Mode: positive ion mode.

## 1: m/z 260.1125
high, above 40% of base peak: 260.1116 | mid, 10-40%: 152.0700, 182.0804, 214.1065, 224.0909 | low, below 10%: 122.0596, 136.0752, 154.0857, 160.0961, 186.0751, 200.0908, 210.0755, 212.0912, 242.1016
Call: Ion C11H18NO6+, likely [M+H]+ of C11H17NO6; structure open. Likely class: Carboxylic acids and derivatives. RT = 2.3 min.
Peak formulas, by exact mass: 122.0596 C7H8NO+ (loss of C4H10O5); 136.0752 C8H10NO+ (loss of C3H8O5); 152.0700 C8H10NO2+ (loss of C3H8O4); 154.0857 C8H12NO2+ (loss of C3H6O4); 160.0961 C7H14NO3+ (loss of C4H4O3); 182.0804 C9H12NO3+ (loss of C2H6O3); 186.0751 C8H12NO4+ (loss of C3H6O2); 200.0908 C9H14NO4+ (loss of C2H4O2); 210.0755 C10H12NO4+ (loss of CH6O2); 212.0912 C10H14NO4+ (loss of CH4O2); 214.1065 C10H16NO4+ (loss of CH2O2); 224.0909 C11H14NO4+ (loss of 2 H2O); 242.1016 C11H16NO5+ (loss of H2O); 260.1116 C11H18NO6+ precursor

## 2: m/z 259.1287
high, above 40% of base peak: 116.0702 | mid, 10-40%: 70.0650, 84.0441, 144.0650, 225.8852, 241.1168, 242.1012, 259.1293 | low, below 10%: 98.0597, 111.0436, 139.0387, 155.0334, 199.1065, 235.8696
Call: Ion C11H19N2O5+, likely [M+H]+ of C11H18N2O5; structure open. RT = 2.4 min.
Peak formulas, by exact mass: 70.0650 C4H8N+ (loss of C7H11NO5); 84.0441 C4H6NO+ (loss of C7H13NO4); 98.0597 C5H8NO+ (loss of C6H11NO4); 111.0436 C6H7O2+ (loss of C5H12N2O3); 116.0702 C5H10NO2+ (loss of C6H9NO3); 139.0387 C7H7O3+ (loss of C4H12N2O2); 144.0650 C6H10NO3+ (loss of C5H9NO2); 155.0334 C7H7O4+ (loss of C4H12N2O); 199.1065 C9H15N2O3+ (loss of C2H4O2); 241.1168 C11H17N2O4+ (loss of H2O); 242.1012 C11H16NO5+ (loss of NH3); 259.1293 C11H19N2O5+ precursor

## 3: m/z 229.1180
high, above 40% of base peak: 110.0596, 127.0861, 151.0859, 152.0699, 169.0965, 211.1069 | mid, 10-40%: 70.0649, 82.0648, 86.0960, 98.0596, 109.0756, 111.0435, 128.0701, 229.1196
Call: Composition C10H17N2O4+; not identified further. RT = 2.5 min.
Candidates for C10H18N2O5 [M+H-H2O]+, with the chance of each: CC(=O)NC1C(O)OC(C)C(O)C1NC(C)=O (0.05); 2,4-diacetamido-2,4,6-trideoxy-altrose, CC(=O)NC1C(C)OC(O)C(NC(C)=O)C1O (0.05); something else (0.90)
Peak formulas, by exact mass: 70.0649 C4H8N+ (loss of C6H9NO4); 82.0648 C5H8N+ (loss of C5H9NO4); 86.0960 C5H12N+ (loss of C5H5NO4); 98.0596 C5H8NO+ (loss of C5H9NO3); 109.0756 C6H9N2+ (loss of C4H8O4); 110.0596 C6H8NO+ (loss of C4H9NO3); 111.0435 C6H7O2+ (loss of C4H10N2O2); 127.0861 C6H11N2O+ (loss of C4H6O3); 128.0701 C6H10NO2+ (loss of C4H7NO2); 151.0859 C8H11N2O+ (loss of C2H6O3); 152.0699 C8H10NO2+ (loss of C2H7NO2); 169.0965 C8H13N2O2+ (loss of C2H4O2); 211.1069 C10H15N2O3+ (loss of H2O); 229.1196 C10H17N2O4+ precursor

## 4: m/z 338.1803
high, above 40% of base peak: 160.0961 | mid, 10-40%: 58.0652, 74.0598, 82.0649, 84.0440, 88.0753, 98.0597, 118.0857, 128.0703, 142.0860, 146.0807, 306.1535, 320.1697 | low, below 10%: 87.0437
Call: Composition C14H28NO8+; not identified further. RT = 2.4 min.
Peak formulas, by exact mass: 58.0652 C3H8N+; 74.0598 C3H8NO+; 82.0649 C5H8N+; 84.0440 C4H6NO+; 87.0437 C4H7O2+; 88.0753 C4H10NO+; 98.0597 C5H8NO+; 118.0857 C5H12NO2+; 128.0703 C6H10NO2+; 142.0860 C7H12NO2+ (loss of C7H16O6); 146.0807 C6H12NO3+ (loss of C8H16O5); 160.0961 C7H14NO3+ (loss of C7H14O5); 306.1535 C13H24NO7+ (loss of CH4O); 320.1697 C14H26NO7+ (loss of H2O)

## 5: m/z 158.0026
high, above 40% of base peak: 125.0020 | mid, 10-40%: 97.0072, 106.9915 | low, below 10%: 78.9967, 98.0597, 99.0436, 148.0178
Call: Unknown. RT = 2.4 min

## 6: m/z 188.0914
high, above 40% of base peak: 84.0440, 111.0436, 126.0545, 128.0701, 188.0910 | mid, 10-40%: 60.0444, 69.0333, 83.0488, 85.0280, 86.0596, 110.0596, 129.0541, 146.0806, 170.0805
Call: Composition C8H14NO4+; not identified further. RT = 2.3 min.
Peak formulas, by exact mass: 60.0444 C2H6NO+ (loss of C6H8O3); 69.0333 C4H5O+ (loss of C4H9NO3); 83.0488 C5H7O+ (loss of C3H7NO3); 84.0440 C4H6NO+ (loss of C4H8O3); 85.0280 C4H5O2+ (loss of C4H9NO2); 86.0596 C4H8NO+ (loss of C4H6O3); 110.0596 C6H8NO+ (loss of C2H6O3); 111.0436 C6H7O2+ (loss of C2H7NO2); 126.0545 C6H8NO2+ (loss of C2H6O2); 128.0701 C6H10NO2+ (loss of C2H4O2); 129.0541 C6H9O3+ (loss of C2H5NO); 146.0806 C6H12NO3+ (loss of C2H2O); 170.0805 C8H12NO3+ (loss of H2O); 188.0910 C8H14NO4+ precursor

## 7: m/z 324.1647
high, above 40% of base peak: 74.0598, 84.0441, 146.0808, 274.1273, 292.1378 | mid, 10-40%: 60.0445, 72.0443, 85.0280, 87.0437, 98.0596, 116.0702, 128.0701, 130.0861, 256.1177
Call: Composition C13H26NO8+; not identified further. RT = 2.5 min.
Peak formulas, by exact mass: 60.0445 C2H6NO+; 72.0443 C3H6NO+; 74.0598 C3H8NO+; 84.0441 C4H6NO+; 85.0280 C4H5O2+; 87.0437 C4H7O2+; 98.0596 C5H8NO+; 116.0702 C5H10NO2+; 128.0701 C6H10NO2+ (loss of C7H16O6); 130.0861 C6H12NO2+ (loss of C7H14O6); 146.0808 C6H12NO3+ (loss of C7H14O5); 256.1177 C12H18NO5+ (loss of CH8O3); 274.1273 C12H20NO6+ (loss of CH6O2); 292.1378 C12H22NO7+ (loss of CH4O)

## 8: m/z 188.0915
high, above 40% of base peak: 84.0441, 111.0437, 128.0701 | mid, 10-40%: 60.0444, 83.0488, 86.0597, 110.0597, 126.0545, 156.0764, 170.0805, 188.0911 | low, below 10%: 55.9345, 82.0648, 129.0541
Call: Composition C8H14NO4+; not identified further. RT = 2.4 min.
Peak formulas, by exact mass: 60.0444 C2H6NO+ (loss of C6H8O3); 82.0648 C5H8N+ (loss of C3H6O4); 83.0488 C5H7O+ (loss of C3H7NO3); 84.0441 C4H6NO+ (loss of C4H8O3); 86.0597 C4H8NO+ (loss of C4H6O3); 110.0597 C6H8NO+ (loss of C2H6O3); 111.0437 C6H7O2+ (loss of C2H7NO2); 126.0545 C6H8NO2+ (loss of C2H6O2); 128.0701 C6H10NO2+ (loss of C2H4O2); 129.0541 C6H9O3+ (loss of C2H5NO); 170.0805 C8H12NO3+ (loss of H2O); 188.0911 C8H14NO4+ precursor

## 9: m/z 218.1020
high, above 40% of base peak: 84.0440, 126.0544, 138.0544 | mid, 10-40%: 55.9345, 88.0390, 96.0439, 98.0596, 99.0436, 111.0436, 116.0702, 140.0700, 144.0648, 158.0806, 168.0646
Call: Composition C9H16NO5+; not identified further. Likely class: Organooxygen compounds. Possibly formed in the source. RT = 2.3 min.
Peak formulas, by exact mass: 84.0440 C4H6NO+ (loss of C5H10O4); 88.0390 C3H6NO2+ (loss of C6H10O3); 96.0439 C5H6NO+ (loss of C4H10O4); 98.0596 C5H8NO+ (loss of C4H8O4); 99.0436 C5H7O2+ (loss of C4H9NO3); 111.0436 C6H7O2+ (loss of C3H9NO3); 116.0702 C5H10NO2+ (loss of C4H6O3); 126.0544 C6H8NO2+ (loss of C3H8O3); 138.0544 C7H8NO2+ (loss of C2H8O3); 140.0700 C7H10NO2+ (loss of C2H6O3); 144.0648 C6H10NO3+ (loss of C3H6O2); 158.0806 C7H12NO3+ (loss of C2H4O2); 168.0646 C8H10NO3+ (loss of CH6O2)

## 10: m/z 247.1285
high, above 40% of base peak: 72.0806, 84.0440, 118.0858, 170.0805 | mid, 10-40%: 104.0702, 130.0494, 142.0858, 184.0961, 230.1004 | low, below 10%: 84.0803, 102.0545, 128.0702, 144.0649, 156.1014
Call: Ion C10H19N2O5+, likely [M+H]+ of C10H18N2O5; structure open. Likely class: Carboxylic acids and derivatives. RT = 2.4 min.
Peak formulas, by exact mass: 72.0806 C4H10N+ (loss of C6H9NO5); 84.0440 C4H6NO+ (loss of C6H13NO4); 84.0803 C5H10N+ (loss of C5H9NO5); 102.0545 C4H8NO2+ (loss of C6H11NO3); 104.0702 C4H10NO2+ (loss of C6H9NO3); 118.0858 C5H12NO2+ (loss of C5H7NO3); 128.0702 C6H10NO2+ (loss of C4H9NO3); 130.0494 C5H8NO3+ (loss of C5H11NO2); 142.0858 C7H12NO2+ (loss of C3H7NO3); 144.0649 C6H10NO3+ (loss of C4H9NO2); 156.1014 C8H14NO2+ (loss of C2H5NO3); 170.0805 C8H12NO3+ (loss of C2H7NO2); 184.0961 C9H14NO3+ (loss of CH5NO2)

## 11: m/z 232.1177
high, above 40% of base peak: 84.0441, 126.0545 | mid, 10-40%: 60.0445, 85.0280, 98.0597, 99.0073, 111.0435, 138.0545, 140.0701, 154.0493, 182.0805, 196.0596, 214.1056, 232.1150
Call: Composition C10H18NO5+; not identified further. RT = 2.4 min.
Peak formulas, by exact mass: 60.0445 C2H6NO+ (loss of C8H12O4); 84.0441 C4H6NO+ (loss of C6H12O4); 85.0280 C4H5O2+ (loss of C6H13NO3); 98.0597 C5H8NO+ (loss of C5H10O4); 99.0073 C4H3O3+ (loss of C6H15NO2); 111.0435 C6H7O2+ (loss of C4H11NO3); 126.0545 C6H8NO2+ (loss of C4H10O3); 138.0545 C7H8NO2+ (loss of C3H10O3); 140.0701 C7H10NO2+ (loss of C3H8O3); 154.0493 C7H8NO3+ (loss of C3H10O2); 182.0805 C9H12NO3+ (loss of CH6O2); 232.1150 C10H18NO5+ precursor

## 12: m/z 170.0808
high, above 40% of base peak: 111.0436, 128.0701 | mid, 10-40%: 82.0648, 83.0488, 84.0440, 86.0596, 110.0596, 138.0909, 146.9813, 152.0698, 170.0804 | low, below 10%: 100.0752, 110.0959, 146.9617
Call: Composition C8H12NO3+; not identified further. RT = 2.3 min.
Peak formulas, by exact mass: 82.0648 C5H8N+ (loss of C3H4O3); 83.0488 C5H7O+ (loss of C3H5NO2); 84.0440 C4H6NO+ (loss of C4H6O2); 86.0596 C4H8NO+ (loss of C4H4O2); 100.0752 C5H10NO+ (loss of C3H2O2); 110.0596 C6H8NO+ (loss of C2H4O2); 111.0436 C6H7O2+ (loss of C2H5NO); 128.0701 C6H10NO2+ (loss of C2H2O); 152.0698 C8H10NO2+ (loss of H2O); 170.0804 C8H12NO3+ precursor

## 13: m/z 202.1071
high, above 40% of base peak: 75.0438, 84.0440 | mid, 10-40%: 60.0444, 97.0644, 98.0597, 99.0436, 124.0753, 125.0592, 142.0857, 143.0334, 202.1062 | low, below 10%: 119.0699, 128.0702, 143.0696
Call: Composition C9H16NO4+; not identified further. RT = 2.4 min.
Peak formulas, by exact mass: 60.0444 C2H6NO+ (loss of C7H10O3); 75.0438 C3H7O2+ (loss of C6H9NO2); 84.0440 C4H6NO+ (loss of C5H10O3); 97.0644 C6H9O+ (loss of C3H7NO3); 98.0597 C5H8NO+ (loss of C4H8O3); 99.0436 C5H7O2+ (loss of C4H9NO2); 119.0699 C5H11O3+ (loss of C4H5NO); 124.0753 C7H10NO+ (loss of C2H6O3); 125.0592 C7H9O2+ (loss of C2H7NO2); 128.0702 C6H10NO2+ (loss of C3H6O2); 142.0857 C7H12NO2+ (loss of C2H4O2); 143.0334 C6H7O4+ (loss of C3H9N); 143.0696 C7H11O3+ (loss of C2H5NO); 202.1062 C9H16NO4+ precursor

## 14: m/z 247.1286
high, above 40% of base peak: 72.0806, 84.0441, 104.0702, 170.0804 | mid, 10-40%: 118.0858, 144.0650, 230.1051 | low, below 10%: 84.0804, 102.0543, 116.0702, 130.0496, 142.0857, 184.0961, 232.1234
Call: Ion C10H19N2O5+, likely [M+H]+ of C10H18N2O5; structure open. RT = 2.5 min.
Peak formulas, by exact mass: 72.0806 C4H10N+ (loss of C6H9NO5); 84.0441 C4H6NO+ (loss of C6H13NO4); 104.0702 C4H10NO2+ (loss of C6H9NO3); 116.0702 C5H10NO2+ (loss of C5H9NO3); 118.0858 C5H12NO2+ (loss of C5H7NO3); 130.0496 C5H8NO3+ (loss of C5H11NO2); 142.0857 C7H12NO2+ (loss of C3H7NO3); 144.0650 C6H10NO3+ (loss of C4H9NO2); 170.0804 C8H12NO3+ (loss of C2H7NO2); 184.0961 C9H14NO3+ (loss of CH5NO2)

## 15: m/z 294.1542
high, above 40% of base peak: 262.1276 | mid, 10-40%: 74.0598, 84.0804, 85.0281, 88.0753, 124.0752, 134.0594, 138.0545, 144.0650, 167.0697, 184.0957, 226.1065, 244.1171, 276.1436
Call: Ion C12H24NO7+, likely [M+H]+ of C12H23NO7; structure open. RT = 2.3 min.
Peak formulas, by exact mass: 74.0598 C3H8NO+; 84.0804 C5H10N+; 85.0281 C4H5O2+; 88.0753 C4H10NO+; 124.0752 C7H10NO+ (loss of C5H14O6); 134.0594 C8H8NO+ (loss of C4H16O6); 138.0545 C7H8NO2+ (loss of C5H16O5); 144.0650 C6H10NO3+ (loss of C6H14O4); 167.0697 C9H11O3+ (loss of C3H13NO4); 184.0957 C9H14NO3+ (loss of C3H10O4); 226.1065 C11H16NO4+ (loss of CH8O3); 244.1171 C11H18NO5+ (loss of CH6O2); 262.1276 C11H20NO6+ (loss of CH4O); 276.1436 C12H22NO6+ (loss of H2O)

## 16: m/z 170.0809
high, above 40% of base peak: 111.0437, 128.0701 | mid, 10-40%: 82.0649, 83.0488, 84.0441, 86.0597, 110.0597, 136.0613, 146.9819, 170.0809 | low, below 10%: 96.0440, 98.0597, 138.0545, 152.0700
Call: Composition C8H12NO3+; not identified further. RT = 2.5 min.
Peak formulas, by exact mass: 82.0649 C5H8N+ (loss of C3H4O3); 83.0488 C5H7O+ (loss of C3H5NO2); 84.0441 C4H6NO+ (loss of C4H6O2); 86.0597 C4H8NO+ (loss of C4H4O2); 96.0440 C5H6NO+ (loss of C3H6O2); 98.0597 C5H8NO+ (loss of C3H4O2); 110.0597 C6H8NO+ (loss of C2H4O2); 111.0437 C6H7O2+ (loss of C2H5NO); 128.0701 C6H10NO2+ (loss of C2H2O); 138.0545 C7H8NO2+ (loss of CH4O); 152.0700 C8H10NO2+ (loss of H2O); 170.0809 C8H12NO3+ precursor

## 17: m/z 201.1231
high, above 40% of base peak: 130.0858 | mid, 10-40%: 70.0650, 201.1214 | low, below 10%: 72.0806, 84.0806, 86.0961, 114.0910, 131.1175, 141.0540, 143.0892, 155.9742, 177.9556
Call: Composition C9H17N2O3+; not identified further. RT = 2.4 min.
Peak formulas, by exact mass: 70.0650 C4H8N+ (loss of C5H9NO3); 72.0806 C4H10N+ (loss of C5H7NO3); 86.0961 C5H12N+ (loss of C4H5NO3); 130.0858 C6H12NO2+ (loss of C3H5NO); 201.1214 C9H17N2O3+ precursor

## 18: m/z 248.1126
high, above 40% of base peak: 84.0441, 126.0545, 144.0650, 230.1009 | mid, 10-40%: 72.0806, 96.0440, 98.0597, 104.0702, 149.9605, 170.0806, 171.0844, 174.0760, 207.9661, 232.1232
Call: Composition C10H18NO6+; not identified further. RT = 2.5 min.
Peak formulas, by exact mass: 72.0806 C4H10N+ (loss of C6H8O6); 84.0441 C4H6NO+ (loss of C6H12O5); 96.0440 C5H6NO+ (loss of C5H12O5); 98.0597 C5H8NO+ (loss of C5H10O5); 104.0702 C4H10NO2+ (loss of C6H8O4); 126.0545 C6H8NO2+ (loss of C4H10O4); 144.0650 C6H10NO3+ (loss of C4H8O3); 170.0806 C8H12NO3+ (loss of C2H6O3); 174.0760 C7H12NO4+ (loss of C3H6O2); 230.1009 C10H16NO5+ (loss of H2O)

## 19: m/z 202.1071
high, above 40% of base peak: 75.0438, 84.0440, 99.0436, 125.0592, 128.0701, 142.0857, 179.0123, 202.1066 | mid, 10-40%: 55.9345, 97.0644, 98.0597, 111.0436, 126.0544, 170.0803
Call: Composition C9H16NO4+; not identified further. RT = 2.3 min.
Peak formulas, by exact mass: 75.0438 C3H7O2+ (loss of C6H9NO2); 84.0440 C4H6NO+ (loss of C5H10O3); 97.0644 C6H9O+ (loss of C3H7NO3); 98.0597 C5H8NO+ (loss of C4H8O3); 99.0436 C5H7O2+ (loss of C4H9NO2); 111.0436 C6H7O2+ (loss of C3H9NO2); 125.0592 C7H9O2+ (loss of C2H7NO2); 126.0544 C6H8NO2+ (loss of C3H8O2); 128.0701 C6H10NO2+ (loss of C3H6O2); 142.0857 C7H12NO2+ (loss of C2H4O2); 170.0803 C8H12NO3+ (loss of CH4O); 202.1066 C9H16NO4+ precursor

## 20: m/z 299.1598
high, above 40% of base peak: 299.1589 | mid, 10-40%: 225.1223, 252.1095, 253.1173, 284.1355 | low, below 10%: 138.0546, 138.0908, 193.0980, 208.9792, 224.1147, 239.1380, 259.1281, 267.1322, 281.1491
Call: Ion C14H23N2O5+, likely [M+H]+ of C14H22N2O5; structure open. RT = 2.4 min.
Peak formulas, by exact mass: 138.0546 C7H8NO2+ (loss of C7H15NO3); 138.0908 C8H12NO+ (loss of C6H11NO4); 224.1147 C11H16N2O3+•; 225.1223 C11H17N2O3+ (loss of C3H6O2); 239.1380 C12H19N2O3+ (loss of C2H4O2); 252.1095 C12H16N2O4+•; 253.1173 C12H17N2O4+ (loss of C2H6O); 259.1281 C11H19N2O5+ (loss of C3H4); 281.1491 C14H21N2O4+ (loss of H2O); 284.1355 C13H20N2O5+•; 299.1589 C14H23N2O5+ precursor

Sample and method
Source given for the study: environmental samples
Study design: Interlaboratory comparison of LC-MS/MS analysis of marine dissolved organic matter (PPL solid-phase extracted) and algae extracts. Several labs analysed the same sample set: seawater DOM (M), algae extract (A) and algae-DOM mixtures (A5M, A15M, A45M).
This injection: material: algae extract 45% in marine DOM; extract: PPL solid-phase extraction; method: laboratory 16
Study: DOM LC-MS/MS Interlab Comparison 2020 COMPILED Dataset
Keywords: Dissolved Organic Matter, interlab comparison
